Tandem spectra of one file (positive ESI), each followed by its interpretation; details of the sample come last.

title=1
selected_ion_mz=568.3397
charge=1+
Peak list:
60.081/8 "C3H10N+"
86.097/28 "C5H12N+"
104.107/95 "C5H14NO+"
125.000/10 "C2H6O4P+"
184.073/100 "C5H15NO4P+"
568.340/4 "C30H51NO7P+ precursor"
Call: LPC 22:6, C30H50NO7P, [M+H]+; lysophosphatidylcholine by its class-specific fragments. Retention 365 s.

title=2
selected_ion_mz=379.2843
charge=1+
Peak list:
69.070/100 "C5H9+"
81.070/91 "C6H9+"
95.086/68 "C7H11+"
101.096/54 "C6H13O+"
135.117/65 "C10H15+"
147.117/42 "C11H15+"
183.138/64 "C11H19O2+"
197.153/38 "C12H21O2+"
347.258/96 "C22H35O3+"
379.286/44 "C23H39O4+ precursor"
Call: Ion formula C23H39O4+; adduct and structure open. Retention 369 s.

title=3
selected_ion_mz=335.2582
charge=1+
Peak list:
81.070/11 "C6H9+"
95.086/12 "C7H11+"
107.086/12 "C8H11+"
109.065/20 "C7H9O+"
163.112/11 "C11H15O+"
165.127/33 "C11H17O+"
261.221/16 "C18H29O+"
289.216/100 "C19H29O2+"
303.232/15 "C20H31O2+"
335.258/46 "C21H35O3+ precursor"
Call: Ion formula C21H35O3+; adduct and structure open. Retention 382 s.

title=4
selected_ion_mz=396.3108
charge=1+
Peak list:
69.070/10 "C5H9+"
81.070/11 "C6H9+"
85.029/100 "C4H5O2+"
95.086/29 "C7H11+"
109.101/18 "C8H13+"
193.195/9 "C14H25+"
207.211/10 "C15H27+"
235.206/12 "C16H27O+"
337.237/51 "C20H33O4+"
396.311/49 "C23H42NO4+ precursor"
Call: acylcarnitine; CAR 16:2; C23H41NO4; [M+H]+. Retention 364 s.

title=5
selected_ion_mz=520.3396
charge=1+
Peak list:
60.081/5 "C3H10N+"
86.097/20 "C5H12N+"
104.107/86 "C5H14NO+"
125.000/7 "C2H6O4P+"
184.073/100 "C5H15NO4P+"
502.329/4
520.340/9 "C26H51NO7P+ precursor"
Call: [M+H]+ of LPC 18:2, C26H50NO7P (rule-based lipid annotation). Retention 363 s.

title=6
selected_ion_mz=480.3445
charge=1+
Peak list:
60.081/7 "C3H10N+"
86.097/48 "C5H12N+"
104.107/100 "C5H14NO+"
125.000/26 "C2H6O4P+"
181.026/19 "C5H10O5P+"
184.073/36 "C5H15NO4P+"
240.100/11 "C8H19NO5P+"
480.345/55 "C24H51NO6P+ precursor"
Call: Ion formula C24H51NO6P+; adduct and structure open. Likely class: Glycerophospholipids. Retention 388 s.

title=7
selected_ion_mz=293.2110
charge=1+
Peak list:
81.070/29 "C6H9+"
95.086/17 "C7H11+"
107.085/15 "C8H11+"
123.081/16 "C8H11O+"
149.096/40 "C10H13O+"
151.112/27 "C10H15O+"
165.127/36 "C11H17O+"
205.159/29 "C14H21O+"
247.169/32 "C16H23O2+"
293.210/100 "C18H29O3+ precursor"
Call: Ion formula C18H29O3+; adduct and structure open. Retention 388 s.

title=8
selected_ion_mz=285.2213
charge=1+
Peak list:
129.070/22 "C10H9+"
131.086/13 "C10H11+"
145.101/13 "C11H13+"
157.101/8 "C12H13+"
169.101/10 "C13H13+"
183.117/17 "C14H15+"
197.132/8 "C15H17+"
201.127/12 "C14H17O+"
267.211/30 "C20H27+"
285.221/100 "C20H29O+ precursor"
Call: Ion formula C20H29O+; adduct and structure open. Retention 386 s.

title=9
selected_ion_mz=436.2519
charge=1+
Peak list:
126.022/100 "C2H8NO3S+"
131.086/12 "C10H11+"
133.101/10 "C10H13+"
145.101/11 "C11H13+"
173.133/10 "C13H17+"
175.148/10 "C13H19+"
269.226/10 "C20H29+"
293.226/19 "C22H29+"
311.237/37 "C22H31O+"
436.252/31 "C24H38NO4S+ precursor"
Call: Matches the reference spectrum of FA 22:6 amide of taurine: C24H37NO4S, ion [M+H]+. The chain is known only by its carbons and double bonds. Retention 372 s.

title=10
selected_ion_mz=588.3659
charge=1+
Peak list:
60.081/7 "C3H10N+"
86.097/24 "C5H12N+"
104.107/89 "C5H14NO+"
125.000/8 "C2H6O4P+"
184.073/100 "C5H15NO4P+"
588.366/6 "C30H55NO8P+ precursor"
Call: Lipid PC 22:3 (C30H54NO8P, [M+H]+); chains and positions are not fixed. Retention 369 s.

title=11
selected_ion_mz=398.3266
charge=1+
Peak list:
57.070/14 "C4H9+"
60.081/27 "C3H10N+"
69.070/55 "C5H9+"
83.086/31 "C6H11+"
85.029/89 "C4H5O2+"
97.101/24 "C7H13+"
111.117/19 "C8H15+"
195.211/13 "C14H27+"
339.253/11 "C20H35O4+"
398.327/100 "C23H44NO4+ precursor"
Call: Lipid: CAR 16:1 (C23H43NO4, [M+H]+). Retention 377 s.

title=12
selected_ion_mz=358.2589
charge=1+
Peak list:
67.055/59 "C5H7+"
79.055/65 "C6H7+"
81.070/50 "C6H9+"
91.054/100 "C7H7+"
93.070/57 "C7H9+"
105.070/41 "C8H9+"
108.081/34
131.086/34 "C10H11+"
137.060/42 "C8H9O2+"
277.180/75 "C17H25O3+"
Call: Ion formula C19H36NO5+; adduct and structure open. Retention 379 s.

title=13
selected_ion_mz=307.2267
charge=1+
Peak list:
71.049/5 "C4H7O+"
81.070/6 "C6H9+"
95.086/6 "C7H11+"
133.101/5 "C10H13+"
137.096/100 "C9H13O+"
151.112/5 "C10H15O+"
165.127/15 "C11H17O+"
261.221/5 "C18H29O+"
289.217/14 "C19H29O2+"
307.227/54 "C19H31O3+ precursor"
Call: Ion formula C19H31O3+; adduct and structure open. Retention 366 s.

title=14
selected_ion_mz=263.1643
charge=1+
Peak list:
67.055/10 "C5H7+"
81.070/10 "C6H9+"
95.086/9 "C7H11+"
123.044/100 "C7H7O2+"
133.101/16 "C10H13+"
147.080/13 "C10H11O+"
147.117/10 "C11H15+"
161.096/13 "C11H13O+"
189.164/17 "C14H21+"
217.159/11 "C15H21O+"
Call: Ion formula C16H23O3+; adduct and structure open. Retention 364 s.

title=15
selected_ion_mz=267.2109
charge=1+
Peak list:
57.070/8 "C4H9+"
67.055/8 "C5H7+"
129.070/13 "C10H9+"
141.070/45 "C11H9+"
155.085/12 "C12H11+"
169.101/33 "C13H13+"
183.117/41 "C14H15+"
197.133/15 "C15H17+"
211.148/9 "C16H19+"
267.211/100 "C20H27+ precursor"
Call: Ion formula C20H27+; adduct and structure open. Retention 387 s.

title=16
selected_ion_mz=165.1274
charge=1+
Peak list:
67.055/15 "C5H7+"
81.070/24 "C6H9+"
91.054/15 "C7H7+"
97.065/26 "C6H9O+"
105.070/22 "C8H9+"
109.065/11 "C7H9O+"
119.086/23 "C9H11+"
121.101/15 "C9H13+"
147.117/31 "C11H15+"
165.127/100 "C11H17O+ precursor"
Call: Ion formula C11H17O+; adduct and structure open. Retention 368 s.

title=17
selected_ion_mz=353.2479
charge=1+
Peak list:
141.070/16 "C11H9+"
155.086/18 "C12H11+"
169.101/28 "C13H13+"
183.117/19 "C14H15+"
197.133/20 "C15H17+"
211.148/17 "C16H19+"
265.195/31 "C20H25+"
289.195/20 "C22H25+"
307.206/41 "C22H27O+"
353.247/100 "C24H33O2+ precursor"
Call: Ion formula C24H33O2+; adduct and structure open. Retention 384 s.

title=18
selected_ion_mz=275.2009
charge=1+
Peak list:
95.086/28 "C7H11+"
119.086/24 "C9H11+"
131.086/26 "C10H11+"
145.101/36 "C11H13+"
169.101/25
187.148/100 "C14H19+"
201.164/27 "C15H21+"
211.148/32 "C16H19+"
229.159/67 "C16H21O+"
275.201/77 "C18H27O2+ precursor"
Call: Ion formula C18H27O2+; adduct and structure open. Retention 387 s.

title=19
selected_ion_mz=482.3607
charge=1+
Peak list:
60.081/4 "C3H10N+"
86.096/12 "C5H12N+"
104.107/100 "C5H14NO+"
125.000/7 "C2H6O4P+"
184.073/14 "C5H15NO4P+"
482.360/10 "C24H53NO6P+ precursor"
Call: [M+H]+ of LPC O-16:0, C24H52NO6P; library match, given at the level the spectrum supports. Retention 385 s.

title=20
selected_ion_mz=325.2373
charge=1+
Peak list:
71.086/25
81.070/15 "C6H9+"
95.086/14 "C7H11+"
99.080/24 "C6H11O+"
109.065/16 "C7H9O+"
165.127/61 "C11H17O+"
181.159/19 "C12H21O+"
261.222/26 "C18H29O+"
289.217/48 "C19H29O2+"
307.227/100 "C19H31O3+"
Call: Level 3: related to FA 18:2;O, with +CO (+27.9949 Da). Formula C19H32O4, [M+H]+. The scaffold is a hypothesis. Retention 370 s.

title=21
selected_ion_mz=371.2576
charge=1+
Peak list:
91.054/45 "C7H7+"
93.070/43 "C7H9+"
117.070/63 "C9H9+"
129.070/57 "C10H9+"
131.086/98 "C10H11+"
145.101/55 "C11H13+"
169.101/43 "C13H13+"
187.148/100 "C14H19+"
325.216/51 "C22H29O2+"
371.259/59 "C24H35O3+ precursor"
Call: Ion formula C24H35O3+; adduct and structure open. Retention 385 s.

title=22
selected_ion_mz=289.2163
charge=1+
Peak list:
93.070/19 "C7H9+"
105.070/30 "C8H9+"
107.086/17 "C8H11+"
119.086/28 "C9H11+"
121.101/17 "C9H13+"
133.101/41 "C10H13+"
135.080/20 "C9H11O+"
147.117/23 "C11H15+"
149.096/37 "C10H13O+"
289.216/100 "C19H29O2+ precursor"
Call: Ion formula C19H29O2+; adduct and structure open. Retention 366 s.

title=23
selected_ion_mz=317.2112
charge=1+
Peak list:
57.034/48 "C3H5O+"
117.070/40 "C9H9+"
131.086/46 "C10H11+"
145.101/31 "C11H13+"
183.117/28 "C14H15+"
209.132/29
243.174/27 "C17H23O+"
245.154/58 "C16H21O2+"
299.201/54 "C20H27O2+"
317.212/100 "C20H29O3+ precursor"
Call: Ion formula C20H29O3+; adduct and structure open. Retention 375 s.

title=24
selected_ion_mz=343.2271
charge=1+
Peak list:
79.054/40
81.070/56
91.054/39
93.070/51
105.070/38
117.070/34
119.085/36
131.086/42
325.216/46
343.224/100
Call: No confident match or formula. Retention 365 s.

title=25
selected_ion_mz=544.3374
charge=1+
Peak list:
86.097/17 "C5H12N+"
104.107/100 "C5H14NO+"
146.982/18 "C2H5NaO4P+"
339.289/6 "C21H39O3+"
485.264/30 "C23H43NaO7P+"
544.338/6 "C26H52NNaO7P+ precursor"
Call: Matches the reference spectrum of LPC 18:1: C26H52NO7P, ion [M+Na]+. The chain is known only by its carbons and double bonds. Retention 386 s.

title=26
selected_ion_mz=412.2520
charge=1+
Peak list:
81.070/10 "C6H9+"
95.086/10 "C7H11+"
121.101/14 "C9H13+"
126.022/100 "C2H8NO3S+"
135.117/12 "C10H15+"
149.132/12 "C11H17+"
163.148/9 "C12H19+"
175.148/10 "C13H19+"
287.237/40 "C20H31O+"
412.251/44 "C22H38NO4S+ precursor"
Call: Lipid FA 20:4 amide of taurine (C22H37NO4S, [M+H]+), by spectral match. Double-bond position and branching are not determined. Retention 367 s.

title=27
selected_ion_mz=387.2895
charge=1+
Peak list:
67.055/31 "C5H7+"
81.070/45 "C6H9+"
85.029/100 "C4H5O2+"
93.070/37 "C7H9+"
95.085/43 "C7H11+"
117.070/34 "C9H9+"
126.022/79
131.085/39 "C10H11+"
157.101/29 "C12H13+"
295.242/43 "C22H31+"
Call: Ion formula C25H39O3+; adduct and structure open. Retention 367 s.

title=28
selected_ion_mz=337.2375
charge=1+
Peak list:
57.034/49 "C3H5O+"
69.070/22 "C5H9+"
107.086/18 "C8H11+"
109.065/27 "C7H9O+"
135.117/31 "C10H15+"
149.096/27 "C10H13O+"
163.112/16 "C11H15O+"
263.201/66 "C17H27O2+"
319.227/100 "C20H31O3+"
337.236/52 "C20H33O4+ precursor"
Call: Ion formula C20H33O4+; adduct and structure open. Retention 374 s.

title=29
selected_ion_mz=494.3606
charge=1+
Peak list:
60.081/4 "C3H10N+"
86.097/11 "C5H12N+"
104.107/100 "C5H14NO+"
125.000/6 "C2H6O4P+"
184.073/14 "C5H15NO4P+"
494.361/11 "C25H53NO6P+ precursor"
Call: Lipid LPC O-17:1 (C25H52NO6P, [M+H]+); chains and positions are not fixed. Retention 378 s.

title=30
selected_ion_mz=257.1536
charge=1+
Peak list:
91.054/18 "C7H7+"
117.070/23 "C9H9+"
129.070/51 "C10H9+"
143.086/49 "C11H11+"
169.101/19 "C13H13+"
195.117/27 "C15H15+"
197.132/48 "C15H17+"
221.133/66 "C17H17+"
239.143/39 "C17H19O+"
257.154/100 "C17H21O2+ precursor"
Call: Ion formula C17H21O2+; adduct and structure open. Retention 390 s.

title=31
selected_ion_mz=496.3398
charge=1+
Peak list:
60.081/6 "C3H10N+"
86.097/19 "C5H12N+"
104.107/87 "C5H14NO+"
125.000/6 "C2H6O4P+"
184.073/100 "C5H15NO4P+"
478.329/4 "C24H49NO6P+"
496.338/10 "C24H51NO7P+ precursor"
Call: lysophosphatidylcholine; LPC 16:0; C24H50NO7P; [M+H]+. Retention 386 s.

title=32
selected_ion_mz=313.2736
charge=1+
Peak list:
57.034/17 "C3H5O+"
57.070/58 "C4H9+"
69.070/11 "C5H9+"
71.086/43 "C5H11+"
81.070/20 "C6H9+"
83.086/16 "C6H11+"
85.101/28 "C6H13+"
95.086/30 "C7H11+"
109.101/19 "C8H13+"
313.274/100 "C19H37O3+ precursor"
Call: Ion formula C19H37O3+; adduct and structure open. Retention 370 s.

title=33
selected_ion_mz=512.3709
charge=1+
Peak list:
60.081/4 "C3H10N+"
86.096/13 "C5H12N+"
104.107/100 "C5H14NO+"
125.000/6 "C2H6O4P+"
184.073/15 "C5H15NO4P+"
512.371/9 "C25H55NO7P+ precursor"
Call: Ion formula C25H55NO7P+; adduct and structure open. Retention 369 s.

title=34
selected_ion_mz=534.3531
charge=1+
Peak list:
86.097/16 "C5H12N+"
104.107/100 "C5H14NO+"
431.254/5 "C20H41NaO6P+"
475.280/52 "C22H45NaO7P+"
534.353/4 "C25H54NNaO7P+ precursor"
Call: C25H54NNaO7P+; most likely C25H54NO7P as [M+Na]+. No structure assigned. Retention 372 s.
Ranked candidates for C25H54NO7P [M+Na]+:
1-O-(2-methoxyhexadecyl)-glycerol-3-phosphocholine, CCCCCCCCCCCCCCC(COCC(O)COP(=O)([O-])OCC[N+](C)(C)C)OC (0.30)
CCCCCCCCCCCCCCCC(C)(O)OCC(O)COP(=O)([O-])OCC[N+](C)(C)C (0.06)
CCCCCCCCCCCCCCC(O)COCC(COP(=O)([O-])OCC[N+](C)(C)C)OC (0.06)
not listed (0.58)

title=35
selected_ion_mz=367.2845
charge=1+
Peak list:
71.086/14
95.086/10 "C7H11+"
99.080/13 "C6H11O+"
123.080/11
179.143/33 "C12H19O+"
251.201/11 "C16H27O2+"
293.211/15 "C18H29O3+"
303.268/16 "C21H35O+"
331.263/43 "C22H35O2+"
349.274/100 "C22H37O3+"
Call: Level 3: related to FA 18:2;O, with +C4H6O (+70.0419 Da). Ion C22H39O4+, neutral C22H38O4. The link is tentative. Retention 381 s.

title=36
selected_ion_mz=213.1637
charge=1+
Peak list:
117.070/8 "C9H9+"
129.070/19 "C10H9+"
131.086/7 "C10H11+"
143.086/26 "C11H11+"
145.101/6 "C11H13+"
157.101/23 "C12H13+"
169.101/7 "C13H13+"
171.117/35 "C13H15+"
185.133/17 "C14H17+"
213.164/100 "C16H21+ precursor"
Call: Ion formula C16H21+; adduct and structure open. Retention 380 s.

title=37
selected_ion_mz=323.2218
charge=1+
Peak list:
81.070/8 "C6H9+"
111.044/14 "C6H7O2+"
137.060/100 "C8H9O2+"
147.117/6 "C11H15+"
175.112/6 "C12H15O+"
203.180/8 "C15H23+"
231.174/11 "C16H23O+"
249.185/9 "C16H25O2+"
277.180/37 "C17H25O3+"
295.190/9 "C17H27O4+"
Call: C19H31O4+; most likely C19H30O4 as [M+H]+. No structure assigned. Retention 377 s.

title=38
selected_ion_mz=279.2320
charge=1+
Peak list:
67.055/9 "C5H7+"
71.086/7 "C5H11+"
81.070/23 "C6H9+"
93.070/7 "C7H9+"
95.086/20 "C7H11+"
109.101/12 "C8H13+"
181.159/11 "C12H21O+"
191.143/100 "C13H19O+"
233.154/9
279.232/10 "C18H31O2+ precursor"
Call: Ion formula C18H31O2+; adduct and structure open. Retention 372 s.

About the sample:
Source given for the study: environmental samples
Mass spectrometer: Q Exactive
Method: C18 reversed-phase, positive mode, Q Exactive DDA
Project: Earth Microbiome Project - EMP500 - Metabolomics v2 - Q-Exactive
